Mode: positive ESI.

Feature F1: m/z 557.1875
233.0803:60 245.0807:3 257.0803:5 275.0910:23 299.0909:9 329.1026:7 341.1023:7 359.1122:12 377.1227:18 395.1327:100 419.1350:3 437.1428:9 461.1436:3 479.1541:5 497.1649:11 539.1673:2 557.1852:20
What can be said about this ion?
Ion C25H33O14+, likely [M+H]+ of C25H32O14; structure open. Confidence 0.98. Retention time: 1.9 min.
Peaks: 233.0803 C13H13O4+; 257.0803 C15H13O4+; 275.0910 C15H15O5+; 299.0909 C17H15O5+; 329.1026 C18H17O6+; 359.1122 C19H19O7+; 377.1227 C19H21O8+; 395.1327 C19H23O9+; 437.1428 C21H25O10+; 479.1541 C23H27O11+; 497.1649 C23H29O12+; 557.1852 C25H33O14+ precursor

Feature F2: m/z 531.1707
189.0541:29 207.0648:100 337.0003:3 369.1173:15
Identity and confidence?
Ion formula C23H31O14+; adduct and structure open. Confidence 0.99. Retention time: 2.0 min.
Peaks: 189.0541 C11H9O3+; 207.0648 C11H11O4+; 369.1173 C17H21O9+

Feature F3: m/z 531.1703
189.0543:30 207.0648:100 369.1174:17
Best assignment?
Ion formula C23H31O14+; adduct and structure open. Confidence 0.99. Retention time: 3.3 min.
Peaks: 189.0543 C11H9O3+; 207.0648 C11H11O4+; 369.1174 C17H21O9+

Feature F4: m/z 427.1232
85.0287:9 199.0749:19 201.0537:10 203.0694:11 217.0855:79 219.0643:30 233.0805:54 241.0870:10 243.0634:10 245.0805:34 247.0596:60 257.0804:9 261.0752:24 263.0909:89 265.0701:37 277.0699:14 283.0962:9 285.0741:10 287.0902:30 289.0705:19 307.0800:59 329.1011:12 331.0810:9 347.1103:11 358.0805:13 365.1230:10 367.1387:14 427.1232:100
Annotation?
Ion C19H23O11+, likely [M+H]+ of C19H22O11; structure open. Confidence 0.99. Retention time: 3.3 min.
Peaks: 85.0287 C4H5O2+; 199.0749 C13H11O2+; 203.0694 C12H11O3+; 217.0855 C13H13O3+; 219.0643 C12H11O4+; 233.0805 C13H13O4+; 241.0870 C15H13O3+; 245.0805 C14H13O4+; 247.0596 C13H11O5+; 257.0804 C15H13O4+; 261.0752 C14H13O5+; 263.0909 C14H15O5+; 265.0701 C13H13O6+; 277.0699 C14H13O6+; 283.0962 C17H15O4+; 287.0902 C16H15O5+; 289.0705 C15H13O6+; 307.0800 C15H15O7+; 329.1011 C18H17O6+; 331.0810 C17H15O7+; 365.1230 C18H21O8+; 427.1232 C19H23O11+ precursor

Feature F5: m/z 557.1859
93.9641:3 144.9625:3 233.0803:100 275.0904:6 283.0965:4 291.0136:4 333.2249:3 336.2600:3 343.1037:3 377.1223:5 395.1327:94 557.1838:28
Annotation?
Ion C25H33O14+, likely [M+H]+ of C25H32O14; structure open. Confidence 0.99. Retention time: 3.5 min.
Peaks: 233.0803 C13H13O4+; 275.0904 C15H15O5+; 377.1223 C19H21O8+; 395.1327 C19H23O9+; 557.1838 C25H33O14+ precursor

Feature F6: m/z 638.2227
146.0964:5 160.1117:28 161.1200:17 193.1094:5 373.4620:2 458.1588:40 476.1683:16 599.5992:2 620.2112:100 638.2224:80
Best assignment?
Ion C33H36NO12+, likely [M+H]+ of C33H35NO12; structure open. Class: Flavonoids. Confidence 0.94. Retention time: 3.9 min.
Peaks: 146.0964 C10H12N+; 160.1117 C11H14N+; 161.1200 C11H15N+•; 458.1588 C27H24NO6+; 620.2112 C33H34NO11+; 638.2224 C33H36NO12+ precursor

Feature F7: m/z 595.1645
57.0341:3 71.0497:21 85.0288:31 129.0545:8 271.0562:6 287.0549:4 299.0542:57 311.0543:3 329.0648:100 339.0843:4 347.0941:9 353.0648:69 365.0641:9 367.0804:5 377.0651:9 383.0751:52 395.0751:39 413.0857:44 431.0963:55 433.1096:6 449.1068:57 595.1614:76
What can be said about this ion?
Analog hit: isovitexin 2''-O-rhamnoside | CC1OC(OC2C(c3c(O)cc4oc(-c5ccc(O)cc5)cc(=O)c4c3O)OC(CO)C(O)C2O)C(O)C(O)C1O | [M+H]+ | delta +15.9949 | +O. Ion C27H31O15+, neutral C27H30O15. Suggests an extra oxygen (hydroxylated or oxidized form). The formula is firmer than the structure. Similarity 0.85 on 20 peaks. Retention time: 4.0 min.
Peaks: 71.0497 C4H7O+; 85.0288 C4H5O2+; 129.0545 C6H9O3+; 287.0549 C15H11O6+; 299.0542 C16H11O6+; 311.0543 C17H11O6+; 329.0648 C17H13O7+; 353.0648 C19H13O7+; 367.0804 C20H15O7+; 383.0751 C20H15O8+; 413.0857 C21H17O9+; 431.0963 C21H19O10+; 449.1068 C21H21O11+; 595.1614 C27H31O15+ precursor

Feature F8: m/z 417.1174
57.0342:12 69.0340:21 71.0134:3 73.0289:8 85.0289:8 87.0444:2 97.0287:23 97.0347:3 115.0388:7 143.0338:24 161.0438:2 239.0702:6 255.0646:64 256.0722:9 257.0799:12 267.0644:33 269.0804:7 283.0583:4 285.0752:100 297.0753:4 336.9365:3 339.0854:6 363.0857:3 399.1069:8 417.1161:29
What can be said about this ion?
Ion C21H21O9+, likely [M+H]+ of C21H20O9; structure open. Confidence 0.77. Retention time: 4.0 min.
Peaks: 57.0342 C3H5O+; 69.0340 C4H5O+; 73.0289 C3H5O2+; 85.0289 C4H5O2+; 97.0287 C5H5O2+; 115.0388 C5H7O3+; 143.0338 C6H7O4+; 239.0702 C15H11O3+; 255.0646 C15H11O4+; 257.0799 C15H13O4+; 267.0644 C16H11O4+; 269.0804 C16H13O4+; 285.0752 C16H13O5+; 339.0854 C19H15O6+; 399.1069 C21H19O8+; 417.1161 C21H21O9+ precursor

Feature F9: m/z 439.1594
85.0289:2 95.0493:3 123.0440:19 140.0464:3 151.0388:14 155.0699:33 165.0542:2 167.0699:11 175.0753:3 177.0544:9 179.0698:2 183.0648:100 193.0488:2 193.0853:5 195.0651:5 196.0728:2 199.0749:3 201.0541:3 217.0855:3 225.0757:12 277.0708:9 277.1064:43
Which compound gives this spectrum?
Ion C21H27O10+, likely [M+H]+ of C21H26O10; structure open. Confidence 0.95. Retention time: 4.1 min.
Peaks: 123.0440 C7H7O2+; 151.0388 C8H7O3+; 155.0699 C8H11O3+; 167.0699 C9H11O3+; 177.0544 C10H9O3+; 183.0648 C9H11O4+; 193.0853 C11H13O3+; 195.0651 C10H11O4+; 225.0757 C11H13O5+; 277.0708 C14H13O6+; 277.1064 C15H17O5+
Chance of each structure for C21H26O10 [M+H]+: COc1cc(C(O)C(CO)Oc2c(OC)cc(C(=O)CO)cc2OC)cc(OC)c1O (in silico) 0.19; other 0.81

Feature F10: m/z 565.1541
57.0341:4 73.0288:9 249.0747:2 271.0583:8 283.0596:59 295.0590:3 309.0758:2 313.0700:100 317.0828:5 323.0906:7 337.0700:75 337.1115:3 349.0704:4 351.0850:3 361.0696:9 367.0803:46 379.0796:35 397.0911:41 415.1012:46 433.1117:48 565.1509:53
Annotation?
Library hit: Isovitexin 2''-O-arabinoside; C26H28O14; [M+H]+; O=c1cc(-c2ccc(O)cc2)oc2cc(O)c(C3OC(CO)C(O)C(O)C3OC3OCC(O)C(O)C3O)c(O)c12. A positional isomer or stereoisomer could give the same spectrum. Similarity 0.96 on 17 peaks. Retention time: 4.3 min.
Peaks: 57.0341 C3H5O+; 73.0288 C3H5O2+; 283.0596 C16H11O5+; 295.0590 C17H11O5+; 313.0700 C17H13O6+; 323.0906 C19H15O5+; 337.0700 C19H13O6+; 351.0850 C20H15O6+; 367.0803 C20H15O7+; 397.0911 C21H17O8+; 415.1012 C21H19O9+; 433.1117 C21H21O10+; 565.1509 C26H29O14+ precursor

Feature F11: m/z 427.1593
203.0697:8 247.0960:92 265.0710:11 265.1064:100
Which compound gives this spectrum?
Ion C20H27O10+, likely [M+H]+ of C20H26O10; structure open. Confidence 0.95. Retention time: 4.3 min.
Peaks: 203.0697 C12H11O3+; 247.0960 C14H15O4+; 265.0710 C13H13O6+; 265.1064 C14H17O5+

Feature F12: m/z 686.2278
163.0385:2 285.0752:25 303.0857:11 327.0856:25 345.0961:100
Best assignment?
Ion C30H40NO17+, likely [M+NH4]+ of C30H36O17; structure open. Confidence 0.96. Retention time: 4.3 min.
Peaks: 285.0752 C16H13O5+; 303.0857 C16H15O6+; 327.0856 C18H15O6+; 345.0961 C18H17O7+

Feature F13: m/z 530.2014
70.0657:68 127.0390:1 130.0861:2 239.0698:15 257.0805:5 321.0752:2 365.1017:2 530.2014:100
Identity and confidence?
Ion formula C27H32NO10+; adduct and structure open. Confidence 0.92. Retention time: 4.5 min.
Peaks: 70.0657 C4H8N+; 239.0698 C15H11O3+; 257.0805 C15H13O4+; 530.2014 C27H32NO10+ precursor

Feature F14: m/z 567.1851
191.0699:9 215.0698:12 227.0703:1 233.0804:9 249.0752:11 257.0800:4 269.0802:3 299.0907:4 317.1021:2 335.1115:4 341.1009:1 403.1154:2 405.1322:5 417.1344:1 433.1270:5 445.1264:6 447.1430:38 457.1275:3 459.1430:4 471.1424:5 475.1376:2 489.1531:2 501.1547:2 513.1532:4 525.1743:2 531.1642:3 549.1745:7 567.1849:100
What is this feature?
Ion C30H31O11+, likely [M+H]+ of C30H30O11; structure open. Confidence 0.92. Retention time: 4.7 min.
Peaks: 191.0699 C11H11O3+; 215.0698 C13H11O3+; 233.0804 C13H13O4+; 249.0752 C13H13O5+; 257.0800 C15H13O4+; 269.0802 C16H13O4+; 299.0907 C17H15O5+; 317.1021 C17H17O6+; 335.1115 C17H19O7+; 405.1322 C24H21O6+; 433.1270 C25H21O7+; 445.1264 C26H21O7+; 447.1430 C26H23O7+; 457.1275 C27H21O7+; 459.1430 C27H23O7+; 471.1424 C28H23O7+; 475.1376 C27H23O8+; 489.1531 C28H25O8+; 501.1547 C29H25O8+; 513.1532 C30H25O8+; 525.1743 C28H29O10+; 531.1642 C30H27O9+; 549.1745 C30H29O10+; 567.1849 C30H31O11+ precursor

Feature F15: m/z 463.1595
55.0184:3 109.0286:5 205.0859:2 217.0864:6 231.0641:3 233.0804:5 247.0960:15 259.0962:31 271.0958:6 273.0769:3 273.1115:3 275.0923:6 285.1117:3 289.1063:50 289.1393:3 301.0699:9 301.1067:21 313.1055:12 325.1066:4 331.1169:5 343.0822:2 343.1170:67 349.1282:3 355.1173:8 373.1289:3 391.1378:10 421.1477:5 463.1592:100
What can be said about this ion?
Best ion formula, uncertain: C23H27O10+. Confidence 0.84. Retention time: 4.7 min.
Peaks: 55.0184 C3H3O+; 109.0286 C6H5O2+; 217.0864 C13H13O3+; 233.0804 C13H13O4+; 247.0960 C14H15O4+; 259.0962 C15H15O4+; 271.0958 C16H15O4+; 273.0769 C15H13O5+; 273.1115 C16H17O4+; 275.0923 C15H15O5+; 285.1117 C17H17O4+; 289.1063 C16H17O5+; 301.0699 C16H13O6+; 301.1067 C17H17O5+; 325.1066 C19H17O5+; 331.1169 C18H19O6+; 343.1170 C19H19O6+; 355.1173 C20H19O6+; 373.1289 C20H21O7+; 391.1378 C20H23O8+; 421.1477 C21H25O9+; 463.1592 C23H27O10+ precursor

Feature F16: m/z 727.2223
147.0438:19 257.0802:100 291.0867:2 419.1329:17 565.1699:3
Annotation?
Ion formula C36H39O16+; adduct and structure open. Confidence 0.94. Retention time: 4.8 min.
Peaks: 147.0438 C9H7O2+; 257.0802 C15H13O4+; 419.1329 C21H23O9+
Chance of each structure for C36H38O16 [M+H]+: Licorice glycoside A, COc1cc(C=CC(=O)OCC2(O)COC(OC3C(Oc4ccc(C=CC(=O)c5ccc(O)cc5O)cc4)OC(CO)C(O)C3O)C2O)ccc1O 0.20; Licorice glycoside C1, COc1cc(C=CC(=O)OCC2(O)COC(OC3C(Oc4ccc(C5CC(=O)c6ccc(O)cc6O5)cc4)OC(CO)C(O)C3O)C2O)ccc1O 0.04; other 0.76

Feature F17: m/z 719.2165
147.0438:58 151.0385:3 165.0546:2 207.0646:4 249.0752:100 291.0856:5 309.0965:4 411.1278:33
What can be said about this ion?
Ion C34H39O17+, likely [M+H]+ of C34H38O17; structure open. Class: Organooxygen compounds. Confidence 1.00. Retention time: 4.8 min.
Peaks: 147.0438 C9H7O2+; 207.0646 C11H11O4+; 249.0752 C13H13O5+; 291.0856 C15H15O6+; 411.1278 C19H23O10+
Chance of each structure for C34H38O17 [M+H]+: Aloenin B, COc1cc(-c2c(C)cc(OC3OC(CO)C(O)C(O)C3O)cc2OC2OC(CO)C(O)C(O)C2OC(=O)C=Cc2ccc(O)cc2)oc(=O)c1 0.19; other 0.81

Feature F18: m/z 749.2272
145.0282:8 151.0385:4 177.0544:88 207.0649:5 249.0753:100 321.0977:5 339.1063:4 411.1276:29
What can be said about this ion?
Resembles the [M+H]+ spectrum of Aloenin B (COc1cc(-c2c(C)cc(OC3OC(CO)C(O)C(O)C3O)cc2OC2OC(CO)C(O)C(O)C2OC(=O)C=Cc2ccc(O)cc2)oc(=O)c1, m/z 719.2182); the precursor differs by +CH2O. Formula C35H40O18, [M+H]+. The formula is firmer than the structure. Retention time: 4.8 min.
Peaks: 151.0385 C8H7O3+; 177.0544 C10H9O3+; 207.0649 C11H11O4+; 249.0753 C13H13O5+; 321.0977 C16H17O7+; 339.1063 C16H19O8+; 411.1276 C19H23O10+

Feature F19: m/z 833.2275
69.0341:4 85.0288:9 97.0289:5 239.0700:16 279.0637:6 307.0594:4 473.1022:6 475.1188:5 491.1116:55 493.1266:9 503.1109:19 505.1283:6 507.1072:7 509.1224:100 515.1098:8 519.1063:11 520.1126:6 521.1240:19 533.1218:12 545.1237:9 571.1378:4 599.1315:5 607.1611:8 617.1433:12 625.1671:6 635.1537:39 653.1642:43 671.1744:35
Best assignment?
Ion C42H41O18+, likely [M+H]+ of C42H40O18; structure open. Class: Anthracenes. Confidence 0.95. Retention time: 4.9 min.
Peaks: 85.0288 C4H5O2+; 97.0289 C5H5O2+; 239.0700 C15H11O3+; 473.1022 C30H17O6+; 475.1188 C30H19O6+; 491.1116 C30H19O7+; 493.1266 C30H21O7+; 503.1109 C31H19O7+; 505.1283 C31H21O7+; 507.1072 C30H19O8+; 509.1224 C30H21O8+; 519.1063 C31H19O8+; 521.1240 C31H21O8+; 533.1218 C32H21O8+; 545.1237 C33H21O8+; 607.1611 C35H27O10+; 635.1537 C36H27O11+; 653.1642 C36H29O12+; 671.1744 C36H31O13+

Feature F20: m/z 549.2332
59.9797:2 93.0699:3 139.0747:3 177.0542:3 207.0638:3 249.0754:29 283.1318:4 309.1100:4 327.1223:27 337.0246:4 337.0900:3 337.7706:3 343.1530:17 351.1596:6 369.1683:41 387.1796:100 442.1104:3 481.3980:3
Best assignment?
Ion formula C28H37O11+; adduct and structure open. Confidence 0.97. Retention time: 5.3 min.
Peaks: 249.0754 C13H13O5+; 327.1223 C19H19O5+; 343.1530 C20H23O5+; 351.1596 C22H23O4+; 369.1683 C22H25O5+; 387.1796 C22H27O6+

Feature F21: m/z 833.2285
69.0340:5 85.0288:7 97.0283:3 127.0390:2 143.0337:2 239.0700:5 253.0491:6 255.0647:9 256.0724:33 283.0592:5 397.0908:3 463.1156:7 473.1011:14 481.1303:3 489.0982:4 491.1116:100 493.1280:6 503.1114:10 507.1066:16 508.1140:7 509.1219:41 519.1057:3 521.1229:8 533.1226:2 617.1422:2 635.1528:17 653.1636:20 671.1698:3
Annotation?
Ion C42H41O18+, likely [M+H]+ of C42H40O18; structure open. Class: Anthracenes. Confidence 0.97. Retention time: 5.4 min.
Peaks: 69.0340 C4H5O+; 85.0288 C4H5O2+; 239.0700 C15H11O3+; 253.0491 C15H9O4+; 255.0647 C15H11O4+; 256.0724 C15H12O4+•; 283.0592 C16H11O5+; 473.1011 C30H17O6+; 491.1116 C30H19O7+; 493.1280 C30H21O7+; 503.1114 C31H19O7+; 507.1066 C30H19O8+; 509.1219 C30H21O8+; 521.1229 C31H21O8+; 635.1528 C36H27O11+; 653.1636 C36H29O12+

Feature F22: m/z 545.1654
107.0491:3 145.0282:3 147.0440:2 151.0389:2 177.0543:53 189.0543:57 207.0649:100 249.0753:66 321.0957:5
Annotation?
Best ion formula, uncertain: C27H29O12+. Confidence 0.90. Retention time: 5.4 min.
Peaks: 177.0543 C10H9O3+; 189.0543 C11H9O3+; 207.0649 C11H11O4+; 249.0753 C13H13O5+; 321.0957 C16H17O7+

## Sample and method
Sample origin: Aloe camperi
Acquired on: Orbitrap Fusion
Setting: botanical garden, adult live plants
Material: stem
Title: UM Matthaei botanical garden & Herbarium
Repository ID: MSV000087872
